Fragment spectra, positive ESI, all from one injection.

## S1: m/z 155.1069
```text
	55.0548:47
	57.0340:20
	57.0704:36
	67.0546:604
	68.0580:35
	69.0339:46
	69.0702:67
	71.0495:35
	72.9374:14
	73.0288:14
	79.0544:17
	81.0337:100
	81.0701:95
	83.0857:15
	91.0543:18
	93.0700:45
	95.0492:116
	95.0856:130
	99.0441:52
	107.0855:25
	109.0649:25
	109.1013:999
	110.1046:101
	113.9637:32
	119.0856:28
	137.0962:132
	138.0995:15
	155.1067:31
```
The ion is C9H15O2+. (p = 1.00). RT = 3.2 min.
Assigned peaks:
- 155.1067: C9H15O2+ precursor
- 137.0962: C9H13O+ loss of H2O
- 109.1013: C8H13+ loss of CH2O2
- 99.0441: C5H7O2+ loss of C4H8
- 95.0856: C7H11+ loss of C2H4O2
- 95.0492: C6H7O+ loss of C3H8O
- 93.0700: C7H9+ loss of C2H6O2
- 81.0701: C6H9+ loss of C3H6O2
- 81.0337: C5H5O+ loss of C4H10O
- 69.0702: C5H9+ loss of C4H6O2
- 69.0339: C4H5O+ loss of C5H10O
- 67.0546: C5H7+ loss of C4H8O2
- 55.0548: C4H7+

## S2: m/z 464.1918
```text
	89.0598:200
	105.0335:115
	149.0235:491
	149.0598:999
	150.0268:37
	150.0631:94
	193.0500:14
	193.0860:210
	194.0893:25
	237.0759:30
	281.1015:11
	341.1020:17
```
C23H30NO9+; most likely C23H26O9 as [M+NH4]+. No structure assigned. Likely class: Benzene and substituted derivatives. (p = 0.99). RT = 3.3 min.
Ranked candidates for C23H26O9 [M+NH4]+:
- O=C(OCCOCCOC(=O)c1ccccc1C(=O)OCCOCCO)c1ccccc1 (in silico), p=0.23
- something else, p=0.77
Assigned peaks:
- 193.0860: C11H13O3+
- 149.0598: C9H9O2+
- 149.0235: C8H5O3+
- 105.0335: C7H5O+
- 89.0598: C4H9O2+

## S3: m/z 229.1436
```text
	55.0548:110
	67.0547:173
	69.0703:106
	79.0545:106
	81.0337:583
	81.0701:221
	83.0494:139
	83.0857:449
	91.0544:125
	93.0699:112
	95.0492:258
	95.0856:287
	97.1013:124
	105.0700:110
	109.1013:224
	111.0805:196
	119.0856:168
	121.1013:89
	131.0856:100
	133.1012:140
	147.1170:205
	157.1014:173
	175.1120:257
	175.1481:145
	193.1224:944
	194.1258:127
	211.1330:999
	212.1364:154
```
The ion is C12H21O4+. (p = 1.00). RT = 3.2 min.
Assigned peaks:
- 211.1330: C12H19O3+ loss of H2O
- 193.1224: C12H17O2+ loss of 2 H2O
- 175.1120: C12H15O+ loss of 3 H2O
- 157.1014: C12H13+ loss of H8O4
- 147.1170: C11H15+ loss of CH6O4
- 133.1012: C10H13+ loss of C2H8O4
- 131.0856: C10H11+ loss of C2H10O4
- 121.1013: C9H13+
- 119.0856: C9H11+
- 111.0805: C7H11O+
- 109.1013: C8H13+
- 105.0700: C8H9+
- 97.1013: C7H13+
- 95.0856: C7H11+
- 95.0492: C6H7O+
- 93.0699: C7H9+
- 91.0544: C7H7+
- 83.0857: C6H11+
- 83.0494: C5H7O+
- 81.0701: C6H9+
- 81.0337: C5H5O+
- 79.0545: C6H7+
- 69.0703: C5H9+
- 67.0547: C5H7+
- 55.0548: C4H7+

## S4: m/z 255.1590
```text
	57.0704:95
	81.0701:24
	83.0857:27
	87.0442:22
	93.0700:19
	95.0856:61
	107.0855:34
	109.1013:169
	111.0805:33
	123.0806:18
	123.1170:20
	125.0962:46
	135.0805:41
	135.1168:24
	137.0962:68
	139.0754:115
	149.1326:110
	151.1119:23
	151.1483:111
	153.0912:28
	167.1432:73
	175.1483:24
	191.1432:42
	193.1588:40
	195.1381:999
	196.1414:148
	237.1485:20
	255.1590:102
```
The ion is C14H23O4+. (p = 0.99). RT = 3.2 min.
Assigned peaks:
- 255.1590: C14H23O4+ precursor
- 195.1381: C12H19O2+ loss of C2H4O2
- 193.1588: C13H21O+ loss of CH2O3
- 191.1432: C13H19O+ loss of CH2O2 + H2O
- 167.1432: C11H19O+ loss of C3H4O3
- 151.1483: C11H19+
- 149.1326: C11H17+
- 139.0754: C8H11O2+
- 137.0962: C9H13O+
- 135.0805: C9H11O+
- 125.0962: C8H13O+
- 109.1013: C8H13+
- 95.0856: C7H11+
- 57.0704: C4H9+

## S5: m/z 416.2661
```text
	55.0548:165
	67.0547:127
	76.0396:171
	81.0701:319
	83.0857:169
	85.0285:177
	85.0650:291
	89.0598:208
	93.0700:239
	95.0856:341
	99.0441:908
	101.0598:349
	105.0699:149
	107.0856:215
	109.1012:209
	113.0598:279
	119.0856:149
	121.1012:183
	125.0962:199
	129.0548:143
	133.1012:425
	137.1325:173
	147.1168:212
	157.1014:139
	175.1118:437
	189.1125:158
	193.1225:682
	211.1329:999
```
C21H38NO7+; most likely C21H34O7 as [M+NH4]+. No structure assigned. (p = 0.96). RT = 3.3 min.
Assigned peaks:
- 211.1329: C12H19O3+
- 193.1225: C12H17O2+
- 189.1125: C9H17O4+
- 175.1118: C12H15O+
- 157.1014: C12H13+
- 147.1168: C11H15+
- 137.1325: C10H17+
- 133.1012: C10H13+
- 129.0548: C6H9O3+
- 125.0962: C8H13O+
- 121.1012: C9H13+
- 119.0856: C9H11+
- 113.0598: C6H9O2+
- 109.1012: C8H13+
- 107.0856: C8H11+
- 105.0699: C8H9+
- 101.0598: C5H9O2+
- 99.0441: C5H7O2+
- 95.0856: C7H11+
- 93.0700: C7H9+
- 89.0598: C4H9O2+
- 85.0650: C5H9O+
- 85.0285: C4H5O2+
- 83.0857: C6H11+
- 81.0701: C6H9+
- 67.0547: C5H7+
- 55.0548: C4H7+

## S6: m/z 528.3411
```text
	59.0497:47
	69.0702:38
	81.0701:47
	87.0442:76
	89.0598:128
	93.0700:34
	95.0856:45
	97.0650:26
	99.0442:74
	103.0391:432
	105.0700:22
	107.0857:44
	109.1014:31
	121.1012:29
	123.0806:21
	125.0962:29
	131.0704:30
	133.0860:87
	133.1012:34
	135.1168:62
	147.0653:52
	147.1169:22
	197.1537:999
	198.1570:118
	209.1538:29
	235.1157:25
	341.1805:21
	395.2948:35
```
C24H50NO11+; most likely C24H46O11 as [M+NH4]+. No structure assigned. (p = 0.93). RT = 3.2 min.
Assigned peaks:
- 197.1537: C12H21O2+
- 147.0653: C6H11O4+
- 135.1168: C10H15+
- 133.0860: C6H13O3+
- 107.0857: C8H11+
- 103.0391: C4H7O3+
- 99.0442: C5H7O2+
- 95.0856: C7H11+
- 89.0598: C4H9O2+
- 87.0442: C4H7O2+
- 81.0701: C6H9+
- 59.0497: C3H7O+

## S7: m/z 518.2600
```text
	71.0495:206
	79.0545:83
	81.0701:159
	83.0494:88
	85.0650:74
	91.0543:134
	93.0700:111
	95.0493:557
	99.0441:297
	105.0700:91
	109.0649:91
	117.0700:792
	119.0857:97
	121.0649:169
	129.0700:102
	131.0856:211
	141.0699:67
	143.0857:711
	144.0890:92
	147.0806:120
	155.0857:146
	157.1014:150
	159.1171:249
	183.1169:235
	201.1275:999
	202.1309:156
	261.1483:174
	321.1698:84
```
C24H40NO11+; most likely C24H36O11 as [M+NH4]+. No structure assigned. (p = 0.96). RT = 3.2 min.
Assigned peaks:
- 321.1698: C18H25O5+
- 261.1483: C16H21O3+
- 201.1275: C14H17O+
- 183.1169: C14H15+
- 159.1171: C12H15+
- 157.1014: C12H13+
- 155.0857: C12H11+
- 147.0806: C10H11O+
- 143.0857: C11H11+
- 141.0699: C11H9+
- 131.0856: C10H11+
- 129.0700: C10H9+
- 121.0649: C8H9O+
- 119.0857: C9H11+
- 117.0700: C9H9+
- 109.0649: C7H9O+
- 105.0700: C8H9+
- 99.0441: C5H7O2+
- 95.0493: C6H7O+
- 93.0700: C7H9+
- 91.0543: C7H7+
- 85.0650: C5H9O+
- 83.0494: C5H7O+
- 81.0701: C6H9+
- 79.0545: C6H7+
- 71.0495: C4H7O+

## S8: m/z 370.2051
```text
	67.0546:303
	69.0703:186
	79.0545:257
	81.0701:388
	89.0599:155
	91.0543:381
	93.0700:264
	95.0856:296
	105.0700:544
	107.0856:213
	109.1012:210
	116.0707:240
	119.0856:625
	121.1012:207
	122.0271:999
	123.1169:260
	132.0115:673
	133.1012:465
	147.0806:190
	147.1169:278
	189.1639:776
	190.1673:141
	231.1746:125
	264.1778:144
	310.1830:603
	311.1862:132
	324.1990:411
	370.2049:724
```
C19H32NO4S+; most likely C19H31NO4S as [M+H]+. No structure assigned. (p = 0.90). RT = 3.2 min.
Ranked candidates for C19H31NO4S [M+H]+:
- CCCCCCCC=CC=CC=CC(CC(=O)O)SCC(N)C(=O)O (in silico), p=0.14
- something else, p=0.86
Assigned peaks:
- 370.2049: C19H32NO4S+ precursor
- 324.1990: C18H30NO2S+ loss of CH2O2
- 310.1830: C17H28NO2S+ loss of C2H4O2
- 264.1778: C16H26NS+
- 231.1746: C16H23O+
- 189.1639: C14H21+
- 147.1169: C11H15+
- 147.0806: C10H11O+
- 133.1012: C10H13+
- 132.0115: C4H6NO2S+
- 123.1169: C9H15+
- 122.0271: C3H8NO2S+
- 121.1012: C9H13+
- 119.0856: C9H11+
- 116.0707: C5H10NO2+
- 109.1012: C8H13+
- 107.0856: C8H11+
- 105.0700: C8H9+
- 95.0856: C7H11+
- 93.0700: C7H9+
- 91.0543: C7H7+
- 81.0701: C6H9+
- 79.0545: C6H7+
- 69.0703: C5H9+
- 67.0546: C5H7+

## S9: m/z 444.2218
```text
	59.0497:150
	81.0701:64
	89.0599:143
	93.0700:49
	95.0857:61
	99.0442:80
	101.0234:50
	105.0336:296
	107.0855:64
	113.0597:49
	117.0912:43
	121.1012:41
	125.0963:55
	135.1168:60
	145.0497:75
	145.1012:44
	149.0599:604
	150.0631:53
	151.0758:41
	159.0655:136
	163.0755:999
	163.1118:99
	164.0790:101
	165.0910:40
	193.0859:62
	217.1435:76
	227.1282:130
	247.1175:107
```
C21H34NO9+; most likely C21H30O9 as [M+NH4]+. No structure assigned. Likely class: Benzene and substituted derivatives. (p = 0.93). RT = 3.2 min.
Assigned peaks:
- 247.1175: C11H19O6+
- 227.1282: C12H19O4+
- 217.1435: C11H21O4+
- 193.0859: C11H13O3+
- 165.0910: C10H13O2+
- 163.1118: C11H15O+
- 163.0755: C10H11O2+
- 159.0655: C7H11O4+
- 151.0758: C9H11O2+
- 149.0599: C9H9O2+
- 145.1012: C11H13+
- 145.0497: C6H9O4+
- 135.1168: C10H15+
- 125.0963: C8H13O+
- 121.1012: C9H13+
- 117.0912: C6H13O2+
- 113.0597: C6H9O2+
- 107.0855: C8H11+
- 105.0336: C7H5O+
- 101.0234: C4H5O3+
- 99.0442: C5H7O2+
- 95.0857: C7H11+
- 93.0700: C7H9+
- 89.0599: C4H9O2+
- 81.0701: C6H9+
- 59.0497: C3H7O+

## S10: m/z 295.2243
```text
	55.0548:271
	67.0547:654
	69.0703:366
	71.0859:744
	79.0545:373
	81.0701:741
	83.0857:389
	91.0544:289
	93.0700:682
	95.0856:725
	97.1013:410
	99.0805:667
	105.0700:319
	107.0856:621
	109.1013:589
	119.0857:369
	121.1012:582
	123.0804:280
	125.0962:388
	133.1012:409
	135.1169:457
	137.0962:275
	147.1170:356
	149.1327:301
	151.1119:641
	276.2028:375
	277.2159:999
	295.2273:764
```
The ion is C18H31O3+. (p = 1.00). RT = 3.2 min.
Assigned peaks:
- 295.2273: C18H31O3+ precursor
- 277.2159: C18H29O2+ loss of H2O
- 151.1119: C10H15O+
- 149.1327: C11H17+
- 147.1170: C11H15+
- 137.0962: C9H13O+
- 135.1169: C10H15+
- 133.1012: C10H13+
- 125.0962: C8H13O+
- 123.0804: C8H11O+
- 121.1012: C9H13+
- 119.0857: C9H11+
- 109.1013: C8H13+
- 107.0856: C8H11+
- 105.0700: C8H9+
- 99.0805: C6H11O+
- 97.1013: C7H13+
- 95.0856: C7H11+
- 93.0700: C7H9+
- 91.0544: C7H7+
- 83.0857: C6H11+
- 81.0701: C6H9+
- 79.0545: C6H7+
- 71.0859: C5H11+
- 69.0703: C5H9+
- 67.0547: C5H7+
- 55.0548: C4H7+

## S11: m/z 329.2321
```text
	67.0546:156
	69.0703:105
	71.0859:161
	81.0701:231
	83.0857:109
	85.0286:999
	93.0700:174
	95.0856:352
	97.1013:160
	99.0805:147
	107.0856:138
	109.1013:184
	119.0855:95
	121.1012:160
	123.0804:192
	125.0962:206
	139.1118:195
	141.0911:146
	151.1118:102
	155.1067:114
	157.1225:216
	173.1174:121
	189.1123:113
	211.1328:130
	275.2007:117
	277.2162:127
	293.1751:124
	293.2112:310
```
Best ion formula, uncertain: C18H33O5+. (p = 0.63). RT = 3.2 min.
Assigned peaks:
- 293.2112: C18H29O3+ loss of 2 H2O
- 275.2007: C18H27O2+ loss of 3 H2O
- 211.1328: C12H19O3+
- 189.1123: C9H17O4+
- 173.1174: C9H17O3+
- 157.1225: C9H17O2+
- 155.1067: C9H15O2+
- 151.1118: C10H15O+
- 141.0911: C8H13O2+
- 139.1118: C9H15O+
- 125.0962: C8H13O+
- 123.0804: C8H11O+
- 121.1012: C9H13+
- 119.0855: C9H11+
- 109.1013: C8H13+
- 107.0856: C8H11+
- 99.0805: C6H11O+
- 97.1013: C7H13+
- 95.0856: C7H11+
- 93.0700: C7H9+
- 85.0286: C4H5O2+
- 83.0857: C6H11+
- 81.0701: C6H9+
- 71.0859: C5H11+
- 69.0703: C5H9+
- 67.0546: C5H7+

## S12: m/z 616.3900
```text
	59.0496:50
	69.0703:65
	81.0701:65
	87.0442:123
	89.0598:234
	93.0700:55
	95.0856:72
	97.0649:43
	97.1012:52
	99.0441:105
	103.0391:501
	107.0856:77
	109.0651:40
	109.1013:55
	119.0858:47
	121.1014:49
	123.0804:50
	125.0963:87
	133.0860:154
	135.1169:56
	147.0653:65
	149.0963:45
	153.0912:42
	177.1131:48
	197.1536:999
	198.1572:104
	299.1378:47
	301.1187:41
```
C28H58NO13+; most likely C28H54O13 as [M+NH4]+. No structure assigned. (p = 0.95). RT = 3.3 min.
Assigned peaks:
- 197.1536: C12H21O2+
- 177.1131: C8H17O4+
- 153.0912: C9H13O2+
- 149.0963: C10H13O+
- 147.0653: C6H11O4+
- 135.1169: C10H15+
- 133.0860: C6H13O3+
- 125.0963: C8H13O+
- 123.0804: C8H11O+
- 121.1014: C9H13+
- 119.0858: C9H11+
- 109.1013: C8H13+
- 109.0651: C7H9O+
- 107.0856: C8H11+
- 103.0391: C4H7O3+
- 99.0441: C5H7O2+
- 97.1012: C7H13+
- 97.0649: C6H9O+
- 95.0856: C7H11+
- 93.0700: C7H9+
- 89.0598: C4H9O2+
- 87.0442: C4H7O2+
- 81.0701: C6H9+
- 69.0703: C5H9+
- 59.0496: C3H7O+

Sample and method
Species: Homo sapiens
MS platform: Q Exactive
Run details: method: C18 reverse phase, positive ESI, Q Exactive; extract: ethanol-water (9:1); material: feces; time: day 8
